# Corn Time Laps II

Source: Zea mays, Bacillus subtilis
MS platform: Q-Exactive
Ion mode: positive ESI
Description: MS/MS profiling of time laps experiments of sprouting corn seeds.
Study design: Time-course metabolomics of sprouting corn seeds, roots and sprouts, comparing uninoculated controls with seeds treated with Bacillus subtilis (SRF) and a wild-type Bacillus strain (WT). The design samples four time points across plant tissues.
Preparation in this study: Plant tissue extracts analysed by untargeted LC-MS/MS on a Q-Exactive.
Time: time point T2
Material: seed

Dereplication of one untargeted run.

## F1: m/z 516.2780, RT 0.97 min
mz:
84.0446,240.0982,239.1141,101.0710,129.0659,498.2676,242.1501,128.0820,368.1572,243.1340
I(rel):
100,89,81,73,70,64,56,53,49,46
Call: C21H38N7O8+; most likely C21H37N7O8 as [M+H]+. No structure assigned. Confidence 0.97.
Structure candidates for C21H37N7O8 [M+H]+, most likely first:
CC(C)CC(NC(=O)C(CCC(N)=O)NC(=O)C(CCC(N)=O)NC(=O)C(N)CCC(N)=O)C(=O)O (in silico) 7%
CCC(C)C(NC(=O)C(CCC(N)=O)NC(=O)C(CCC(N)=O)NC(=O)C(N)CCC(N)=O)C(=O)O (in silico) 5%
none of these 88%

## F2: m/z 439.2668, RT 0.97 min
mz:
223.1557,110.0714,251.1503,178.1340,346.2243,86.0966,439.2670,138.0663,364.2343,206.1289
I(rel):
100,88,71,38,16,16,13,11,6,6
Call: C20H35N6O5+; most likely C20H34N6O5 as [M+H]+. No structure assigned. Confidence 1.00.

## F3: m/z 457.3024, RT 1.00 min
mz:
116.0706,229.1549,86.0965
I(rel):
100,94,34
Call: Composition C22H41N4O6+; not identified further. Class: Carboxylic acids and derivatives. Confidence 0.98.

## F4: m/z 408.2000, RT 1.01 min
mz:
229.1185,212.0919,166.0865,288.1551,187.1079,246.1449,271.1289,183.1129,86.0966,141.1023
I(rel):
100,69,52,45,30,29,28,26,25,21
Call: C16H30N3O9+; most likely C16H29N3O9 as [M+H]+. No structure assigned. Confidence 1.00.
Structure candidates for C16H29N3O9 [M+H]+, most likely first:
CC(C)CC(NC(=O)C(N)CC(=O)NC1OC(CO)C(O)C(O)C1O)C(=O)O (in silico) 11%
CCC(C)C(NC(=O)C(N)CC(=O)NC1OC(CO)C(O)C(O)C1O)C(=O)O (in silico) 4%
none of these 85%

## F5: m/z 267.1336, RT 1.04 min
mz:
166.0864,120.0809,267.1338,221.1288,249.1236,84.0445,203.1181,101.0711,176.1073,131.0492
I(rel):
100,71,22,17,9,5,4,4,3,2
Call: Composition C13H19N2O4+; not identified further. Confidence 1.00.

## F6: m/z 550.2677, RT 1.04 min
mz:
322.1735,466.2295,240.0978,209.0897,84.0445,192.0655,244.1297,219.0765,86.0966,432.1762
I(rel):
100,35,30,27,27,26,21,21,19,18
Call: Best formula C27H32FN9O3 as [M+H]+; not identified further.

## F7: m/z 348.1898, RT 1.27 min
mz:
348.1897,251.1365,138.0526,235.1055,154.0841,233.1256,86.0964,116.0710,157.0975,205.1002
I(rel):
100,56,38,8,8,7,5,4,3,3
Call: Peaks explained: 251.1365 C11H20N2NaO3+, 235.1055 C10H16N2NaO3+, 138.0526 C5H9NNaO2+. C16H27N3NaO4+; most likely C16H27N3O4 as [M+Na]+. No structure assigned. Confidence 0.99.
Structure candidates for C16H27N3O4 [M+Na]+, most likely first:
Ile-Pro-Pro, CCC(C)C(N)C(=O)N1CCCC1C(=O)N1CCCC1C(=O)O 38%
Leu-Pro-Pro, CC(C)CC(N)C(=O)N1CCCC1C(=O)N1CCCC1C(=O)O 35%
none of these 27%

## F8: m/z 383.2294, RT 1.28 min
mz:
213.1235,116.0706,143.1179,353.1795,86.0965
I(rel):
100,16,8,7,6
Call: Assigned ions: 213.1235 C10H17N2O3+, 143.1179 C7H15N2O+, 116.0706 C5H10NO2+, 86.0965 C5H12N+. C18H31N4O5+; most likely C18H30N4O5 as [M+H]+. No structure assigned. Confidence 1.00.
Structure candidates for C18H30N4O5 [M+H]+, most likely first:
CCC(C)C(NC(=O)CN)C(=O)N1CCCC1C(=O)N1CCCC1C(=O)O (in silico) 9%
CC(C)CC(NC(=O)CN)C(=O)N1CCCC1C(=O)N1CCCC1C(=O)O (in silico) 8%
Ala-Val-Pro-Pro, CC(N)C(=O)NC(C(=O)N1CCCC1C(=O)N1CCCC1C(=O)O)C(C)C 3%
none of these 80%

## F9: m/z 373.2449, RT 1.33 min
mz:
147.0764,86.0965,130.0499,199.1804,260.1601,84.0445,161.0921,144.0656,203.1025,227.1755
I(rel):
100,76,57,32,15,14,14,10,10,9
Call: Fragments: 260.1601 C11H22N3O4+, 199.1804 C11H23N2O+, 147.0764 C5H11N2O3+, 130.0499 C5H8NO3+, 86.0965 C5H12N+, 84.0445 C4H6NO+. C17H33N4O5+; most likely C17H32N4O5 as [M+H]+. No structure assigned. Confidence 0.96.

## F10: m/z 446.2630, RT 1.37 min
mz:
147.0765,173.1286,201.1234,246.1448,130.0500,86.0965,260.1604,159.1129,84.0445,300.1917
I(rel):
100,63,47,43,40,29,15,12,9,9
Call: C19H36N5O7+; most likely C19H35N5O7 as [M+H]+. No structure assigned. Confidence 0.96.

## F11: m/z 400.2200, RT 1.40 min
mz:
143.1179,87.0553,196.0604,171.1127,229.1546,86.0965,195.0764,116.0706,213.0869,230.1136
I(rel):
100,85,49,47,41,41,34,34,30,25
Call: Fragment formulas: 143.1179 C7H15N2O+, 87.0553 C3H7N2O+. C17H30N5O6+; most likely C17H29N5O6 as [M+H]+. No structure assigned. Confidence 0.97.
Structure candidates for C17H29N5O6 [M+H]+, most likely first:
CC(C)CC(NC(=O)CN)C(=O)NC(CC(N)=O)C(=O)N1CCCC1C(=O)O (in silico) 13%
CCC(C)C(NC(=O)CN)C(=O)NC(CC(N)=O)C(=O)N1CCCC1C(=O)O (in silico) 3%
none of these 84%

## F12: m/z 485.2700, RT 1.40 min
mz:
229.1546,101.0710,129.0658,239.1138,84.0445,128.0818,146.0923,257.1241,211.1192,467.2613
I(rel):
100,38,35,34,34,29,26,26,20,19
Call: Fragments: 229.1546 C11H21N2O3+, 146.0923 C5H12N3O2+, 129.0658 C5H9N2O2+, 128.0818 C5H10N3O+, 101.0710 C4H9N2O+, 84.0445 C4H6NO+. C21H37N6O7+; most likely C21H36N6O7 as [M+H]+. No structure assigned. Class: Polypeptides. Confidence 0.93.
Structure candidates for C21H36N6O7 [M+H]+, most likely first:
CC(C)CC(NC(=O)C(CCC(N)=O)NC(=O)C(N)CCC(N)=O)C(=O)N1CCCC1C(=O)O (in silico) 8%
CCC(C)C(NC(=O)C(CCC(N)=O)NC(=O)C(N)CCC(N)=O)C(=O)N1CCCC1C(=O)O (in silico) 3%
none of these 89%
